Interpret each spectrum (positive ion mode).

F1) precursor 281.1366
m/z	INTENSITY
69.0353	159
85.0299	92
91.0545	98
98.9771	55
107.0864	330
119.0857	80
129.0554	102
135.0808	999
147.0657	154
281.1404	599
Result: The ion is C15H21O5+. Estimated probability 1.00. RT = 46 s.
Ranked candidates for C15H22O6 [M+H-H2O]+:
  Cc1ccc(C2OC(CO)C(O)C(C(O)CO)O2)cc1C 0.27
  Cc1ccc(C2OCC(O)C(C(O)C(O)CO)O2)cc1C 0.09
  Cc1ccc(C2OCC(O)C(C(O)C(O)CO)O2)c(C)c1 0.07
  none of these 0.57
Peaks:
  85.0299 C4H5O2+
  91.0545 C7H7+
  107.0864 C8H11+
  119.0857 C9H11+
  129.0554 C6H9O3+
  135.0808 C9H11O+
  147.0657 C6H11O4+
  281.1404 precursor

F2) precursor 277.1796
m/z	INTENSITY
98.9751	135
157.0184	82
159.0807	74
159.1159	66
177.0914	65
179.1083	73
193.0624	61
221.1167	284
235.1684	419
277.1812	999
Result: Ion C17H25O3+, likely [M+H]+ of C17H24O3; structure open. Estimated probability 0.94. RT = 66 s.
Peaks:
  159.0807 C11H11O+
  177.0914 C11H13O2+
  179.1083 C11H15O2+ (loss of C6H10O)
  221.1167 C13H17O3+ (loss of C4H8)
  235.1684 C15H23O2+ (loss of C2H2O)
  277.1812 precursor

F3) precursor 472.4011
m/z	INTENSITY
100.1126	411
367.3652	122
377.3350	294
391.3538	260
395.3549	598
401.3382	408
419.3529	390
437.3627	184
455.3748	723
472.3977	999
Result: The ion is C27H54NO5+. Estimated probability 0.97. RT = 79 s.
Peaks:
  395.3549 C25H47O3+ (loss of C2H7NO2)
  419.3529 C27H47O3+ (loss of 2 H2O + NH3)
  437.3627 C27H49O4+ (loss of H2O + NH3)
  455.3748 C27H51O5+ (loss of NH3)
  472.3977 precursor

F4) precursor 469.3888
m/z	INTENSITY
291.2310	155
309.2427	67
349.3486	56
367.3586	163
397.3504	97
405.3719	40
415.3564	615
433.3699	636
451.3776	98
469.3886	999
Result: The ion is C28H53O5+. Estimated probability 0.94. RT = 94 s.
Peaks:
  309.2427 C19H33O3+
  349.3486 C24H45O+
  367.3586 C24H47O2+
  397.3504 C28H45O+ (loss of H8O4)
  405.3719 C27H49O2+ (loss of CH2O2 + H2O)
  415.3564 C28H47O2+ (loss of 3 H2O)
  433.3699 C28H49O3+ (loss of 2 H2O)
  451.3776 C28H51O4+ (loss of H2O)
  469.3886 precursor

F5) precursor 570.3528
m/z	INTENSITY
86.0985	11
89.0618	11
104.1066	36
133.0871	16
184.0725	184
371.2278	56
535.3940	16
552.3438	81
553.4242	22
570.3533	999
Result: The ion is C30H53NO7P+. Class: Glycerophospholipids. Estimated probability 0.97. RT = 95 s.
Peaks:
  104.1066 C5H14NO+
  184.0725 C5H15NO4P+
  552.3438 C30H51NO6P+ (loss of H2O)
  570.3533 precursor

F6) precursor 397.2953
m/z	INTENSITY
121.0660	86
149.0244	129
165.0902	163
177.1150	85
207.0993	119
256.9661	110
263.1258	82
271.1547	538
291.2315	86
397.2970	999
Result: Ion C23H41O5+, likely [M+H]+ of C23H40O5; structure open. Estimated probability 0.95. RT = 99 s.
Ranked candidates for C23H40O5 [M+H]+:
  CCCCCCC(C)(C)c1ccc(OCCOCCOCCOCCO)cc1 0.30
  nonoxynol 4, CCCCCCCCCc1ccc(OCCOCCOCCOCCO)cc1 0.20
  CC(C)CCCCCCc1ccc(OCCOCCOCCOCCO)cc1 0.03
  none of these 0.47
Peaks:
  121.0660 C8H9O+
  149.0244 C8H5O3+
  165.0902 C10H13O2+
  271.1547 C14H23O5+
  291.2315 C19H31O2+
  397.2970 precursor

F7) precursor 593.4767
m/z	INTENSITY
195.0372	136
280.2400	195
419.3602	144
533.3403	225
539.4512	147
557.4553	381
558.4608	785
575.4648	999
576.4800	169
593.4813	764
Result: The ion is C36H65O6+. Estimated probability 0.96. RT = 116 s.
Peaks:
  539.4512 C36H59O3+ (loss of 3 H2O)
  557.4553 C36H61O4+ (loss of 2 H2O)
  575.4648 C36H63O5+ (loss of H2O)
  576.4800 C36H64O5+•
  593.4813 precursor

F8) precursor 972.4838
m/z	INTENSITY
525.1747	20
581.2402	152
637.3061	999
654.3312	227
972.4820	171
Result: No annotation. RT = 167 s

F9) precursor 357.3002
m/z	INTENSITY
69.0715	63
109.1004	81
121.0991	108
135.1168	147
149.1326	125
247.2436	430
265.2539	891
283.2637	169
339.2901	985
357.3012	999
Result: The ion is C21H41O4+. Class: Glycerolipids. Estimated probability 1.00. RT = 178 s.
Peaks:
  109.1004 C8H13+
  135.1168 C10H15+
  149.1326 C11H17+
  247.2436 C18H31+
  265.2539 C18H33O+ (loss of C3H8O3)
  283.2637 C18H35O2+ (loss of C3H6O2)
  339.2901 C21H39O3+ (loss of H2O)
  357.3012 precursor

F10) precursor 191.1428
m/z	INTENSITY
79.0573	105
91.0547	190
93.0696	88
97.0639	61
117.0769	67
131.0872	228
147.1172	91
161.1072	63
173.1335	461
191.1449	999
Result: The ion is C13H19O+. Estimated probability 0.99. RT = 188 s.
Peaks:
  91.0547 C7H7+
  93.0696 C7H9+ (loss of C6H10O)
  97.0639 C6H9O+ (loss of C7H10)
  147.1172 C11H15+ (loss of C2H4O)
  173.1335 C13H17+ (loss of H2O)
  191.1449 precursor

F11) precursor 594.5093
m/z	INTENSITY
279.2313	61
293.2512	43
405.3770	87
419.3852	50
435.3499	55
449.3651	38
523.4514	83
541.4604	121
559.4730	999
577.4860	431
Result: Ion C36H68NO5+, likely [M+NH4]+ of C36H64O5; structure open. Estimated probability 0.87. RT = 190 s.
Peaks:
  279.2313 C18H31O2+
  405.3770 C27H49O2+
  435.3499 C27H47O4+
  523.4514 C36H59O2+ (loss of H9NO3)
  541.4604 C36H61O3+ (loss of 2 H2O + NH3)
  559.4730 C36H63O4+ (loss of H2O + NH3)
  577.4860 C36H65O5+ (loss of NH3)

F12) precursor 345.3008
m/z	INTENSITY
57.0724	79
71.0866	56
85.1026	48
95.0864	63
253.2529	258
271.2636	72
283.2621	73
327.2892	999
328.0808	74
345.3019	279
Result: The ion is C20H41O4+. Class: Glycerolipids. Estimated probability 1.00. RT = 194 s.
Peaks:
  71.0866 C5H11+
  85.1026 C6H13+
  95.0864 C7H11+
  253.2529 C17H33O+ (loss of C3H8O3)
  271.2636 C17H35O2+ (loss of C3H6O2)
  283.2621 C18H35O2+ (loss of C2H6O2)
  327.2892 C20H39O3+ (loss of H2O)
  345.3019 precursor

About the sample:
Organism: Homo sapiens
Study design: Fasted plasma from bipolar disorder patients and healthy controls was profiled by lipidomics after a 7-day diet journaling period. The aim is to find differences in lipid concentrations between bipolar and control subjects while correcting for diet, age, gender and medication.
This injection: method: positive mode QTOF; clinical group: healthy control; material: fasted plasma
Study: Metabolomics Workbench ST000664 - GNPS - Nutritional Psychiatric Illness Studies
